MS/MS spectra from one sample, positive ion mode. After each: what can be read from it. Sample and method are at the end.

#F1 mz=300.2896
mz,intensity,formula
57.0708,6,C4H9+
62.0609,100,C2H8NO+
71.0863,6,C5H11+
81.0707,2,C6H9+
83.0863,2,C6H11+
85.1019,3,C6H13+
95.0860,4,C7H11+
109.1019,3,C8H13+
282.2799,3,C18H36NO+ (loss of H2O)
283.2632,12,C18H35O2+ (loss of NH3)
300.2901,15,precursor
Best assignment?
C18H37NO2, seen as [M+H]+. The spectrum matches Palmitoylethanolamide, CCCCCCCCCCCCCCCC(=O)NCCO (MSI level 2). The spectrum does not place double bonds or branches. Retention 362 s.

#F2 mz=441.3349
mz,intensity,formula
56.9985,3,
80.9537,3,
81.0707,3,
89.0602,3,
92.0218,3,
95.0860,7,C7H11+
107.0854,4,
109.1015,3,
121.1017,4,C9H13+
133.0864,4,
135.8602,3,
137.0960,4,C9H13O+
149.0963,4,C10H13O+
165.0913,100,C10H13O2+
187.0053,3,
191.0014,4,
240.1085,4,
262.9325,3,
321.2107,8,
339.2218,15,
357.2302,9,
441.3337,15,precursor
Which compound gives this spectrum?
Composition C29H45O3+; not identified further. Confidence 1.00. Retention 345 s.
Possible structures for C29H44O3 [M+H]+ (probability): 23% 13'-hydroxy-alpha-tocotrienol, CC(=CCCC(C)=CCCC(C)=CCCC1(C)CCc2c(C)c(O)c(C)c(C)c2O1)CO | 9% CC(C)=CCC(=O)C(C)CCCC(C)=CCCC1(C)CCc2c(C)c(O)c(C)c(C)c2O1 (in silico) | 4% CC(C)=CCCC(C)=CCCC(C)=CCCC1(C)CCc2c(C)c(OO)c(C)c(C)c2O1 | 3% CC(=CCCC(C)=CCCC(C)CCc1c(C)c(O)c(C)c(C)c1O)CCC=C1COC1 | 61% not listed

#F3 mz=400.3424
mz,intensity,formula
60.0816,12,C3H10N+
85.0291,100,C4H5O2+
144.1020,3,
341.2691,6,C20H37O4+ (loss of C3H9N)
400.3425,45,precursor
Annotation?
Composition C23H46NO4+; not identified further. Confidence 1.00. Retention 328 s.

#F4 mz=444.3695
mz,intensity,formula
57.0710,4,
60.0815,12,C3H10N+
81.0706,6,C6H9+
85.0291,100,C4H5O2+
95.0861,4,C7H11+
144.1019,6,C7H14NO2+
145.0500,10,C6H9O4+
165.0911,10,C10H13O2+
166.1986,5,
309.3835,10,
444.3692,66,precursor
Best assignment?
[M+H]+ of CAR 18:0;O, C25H49NO5 (rule-based lipid annotation). Only the carbons, unsaturation and extra oxygens of the chain are known. Retention 324 s.

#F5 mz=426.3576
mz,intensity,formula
60.0816,13,C3H10N+
85.0291,100,C4H5O2+
144.1023,4,
426.3582,40,precursor
Annotation?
Composition C25H48NO4+; not identified further. Confidence 1.00. Retention 337 s.

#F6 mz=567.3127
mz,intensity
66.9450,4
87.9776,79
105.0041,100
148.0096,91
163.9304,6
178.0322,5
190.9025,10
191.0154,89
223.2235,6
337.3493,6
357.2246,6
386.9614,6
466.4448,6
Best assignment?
Unassigned. Retention 341 s.

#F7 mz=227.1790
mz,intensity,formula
67.0549,1,C5H7+
79.0549,2,C6H7+
81.0705,3,C6H9+
83.0861,2,C6H11+
91.0548,2,C7H7+
93.0703,4,C7H9+
95.0860,5,C7H11+
105.0707,2,C8H9+
107.0860,3,C8H11+
109.1018,2,C8H13+
117.0701,3,C9H9+
119.0859,5,C9H11+
121.1012,2,C9H13+
129.0701,3,C10H9+ (loss of C7H14)
131.0857,8,C10H11+ (loss of C7H12)
133.1014,5,C10H13+ (loss of C7H10)
135.1169,2,C10H15+ (loss of C7H8)
143.0853,4,C11H11+ (loss of C6H12)
145.1013,12,C11H13+ (loss of C6H10)
147.1167,3,C11H15+ (loss of C6H8)
157.1011,7,C12H13+ (loss of C5H10)
159.1170,5,C12H15+ (loss of C5H8)
171.1169,18,C13H15+ (loss of C4H8)
173.1180,1,
173.1322,3,C13H17+ (loss of C4H6)
185.1325,12,C14H17+ (loss of C3H6)
199.1487,5,C15H19+ (loss of C2H4)
227.1796,100,precursor
What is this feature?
Composition C17H23+; not identified further. Confidence 1.00. Retention 339 s.

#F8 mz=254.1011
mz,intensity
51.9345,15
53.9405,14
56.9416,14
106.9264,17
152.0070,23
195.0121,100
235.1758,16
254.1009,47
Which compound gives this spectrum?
Unassigned. Retention 430 s.

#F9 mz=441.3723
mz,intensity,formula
81.0706,33,C6H9+
93.0704,20,C7H9+
95.0861,100,C7H11+
107.0860,45,C8H11+
109.1016,57,C8H13+
111.0810,29,C7H11O+
119.0856,25,C9H11+
121.1015,38,C9H13+
123.1172,28,C9H15+
133.1014,31,C10H13+
135.1169,50,C10H15+
139.1119,19,C9H15O+
147.1170,22,C11H15+
149.1326,40,C11H17+
159.1169,18,C12H15+
161.1328,26,C12H17+
163.1484,29,C12H19+
175.1485,28,C13H19+
177.1639,28,C13H21+
189.1643,25,C14H21+
201.1638,23,C15H21+
203.1797,32,C15H23+
215.1797,29,C16H23+
217.1950,17,C16H25+
229.1952,30,C17H25+
247.2062,23,C17H27O+
423.3623,46,C30H47O+ (loss of H2O)
441.3741,42,precursor
Best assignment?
Composition C30H49O2+; not identified further. Confidence 1.00. Retention 357 s.

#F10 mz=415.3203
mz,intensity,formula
67.0551,4,C5H7+
81.0704,3,C6H9+
85.0291,7,
85.0656,3,
93.0707,3,C7H9+
95.0861,3,C7H11+
105.0705,4,C8H9+
107.0862,5,C8H11+
109.1018,4,C8H13+
113.0600,6,
119.0857,3,C9H11+
121.1015,7,C9H13+
133.1013,5,C10H13+
135.1172,3,C10H15+
145.1015,5,C11H13+
147.1174,14,C11H15+
159.1173,11,C12H15+
161.1325,16,C12H17+
173.1328,9,C13H17+
199.1481,5,C15H19+
203.0219,3,
255.2110,100,C19H27+
271.2046,3,
273.2215,97,C19H29O+
357.2788,6,
397.3108,5,
413.1980,4,
415.3227,17,precursor
Best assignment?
Level 3: related to the [M+H]+ ion of Tigogenin, CC1CCC2(OC1)OC1CC3C4CCC5CC(O)CCC5(C)C4CCC3(C)C1C2C, with -H2 (-2.0157 Da). (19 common, 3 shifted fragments) So [M+H]+ of C27H42O3. Likely change: two fewer hydrogens (one more ring or double bond). Treat the relationship as a lead only. Retention 345 s.

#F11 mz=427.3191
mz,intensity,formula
60.0816,5,
76.9766,4,
81.0707,8,C6H9+
85.0291,28,C4H5O2+
95.0858,9,C7H11+
105.0591,4,
109.1016,10,C8H13+
121.9618,4,
133.1012,6,C10H13+
135.1167,12,C10H15+
151.0755,100,C9H11O2+
165.0912,10,C10H13O2+
191.1071,30,C12H15O2+
203.1801,9,C15H23+
364.7405,5,
427.3170,42,precursor
Which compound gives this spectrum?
Composition C28H43O3+; not identified further. Confidence 1.00. Retention 345 s.
Possible structures for C28H42O3 [M+H]+ (probability): 13% 13'-Hydroxy-gamma-tocotrienol, CC(=CCCC(C)=CCCC(C)=CCCC1(C)CCc2cc(O)c(C)c(C)c2O1)CO | 3% CC(=CCCC1(C)CCc2cc(O)c(C)c(C)c2O1)CCC=C(C)CCC(=O)C(C)C (in silico) | 84% not listed

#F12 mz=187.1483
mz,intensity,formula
67.0550,1,
69.0707,1,
79.0549,1,C6H7+
81.0706,5,C6H9+
91.0548,4,C7H7+ (loss of C7H12)
93.0704,6,C7H9+ (loss of C7H10)
95.0861,4,C7H11+ (loss of C7H8)
105.0704,7,C8H9+ (loss of C6H10)
107.0860,4,C8H11+ (loss of C6H8)
117.0704,3,C9H9+ (loss of C5H10)
119.0859,5,C9H11+ (loss of C5H8)
121.1012,1,
131.0857,27,C10H11+ (loss of C4H8)
133.1015,4,C10H13+ (loss of C4H6)
145.1013,37,C11H13+ (loss of C3H6)
159.1169,12,C12H15+ (loss of C2H4)
185.1331,1,
187.1483,100,precursor
Which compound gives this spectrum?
Composition C14H19+; not identified further. Confidence 1.00. Retention 339 s.

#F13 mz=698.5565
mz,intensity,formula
233.7610,6,
252.2677,15,
264.2687,100,C18H34N+
273.7920,6,
276.8687,6,
420.3869,8,
518.4946,8,C34H64NO2+
Which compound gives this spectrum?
Fragments are those of a hexosylceramide. Mass fits HexCer 18:1;O2/16:1, C40H75NO8, as [M+H]+. Double-bond positions are not determined. Retention 457 s.

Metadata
Source: Homo sapiens
Instrument: Q Exactive
This injection: extract: methanol-water (1:1); material: feces; clinical group: rheumatoid arthritis; method: C18 reverse phase, ESI positive, Q Exactive; time: visit T2; treatment: anti-inflammatory diet
Project: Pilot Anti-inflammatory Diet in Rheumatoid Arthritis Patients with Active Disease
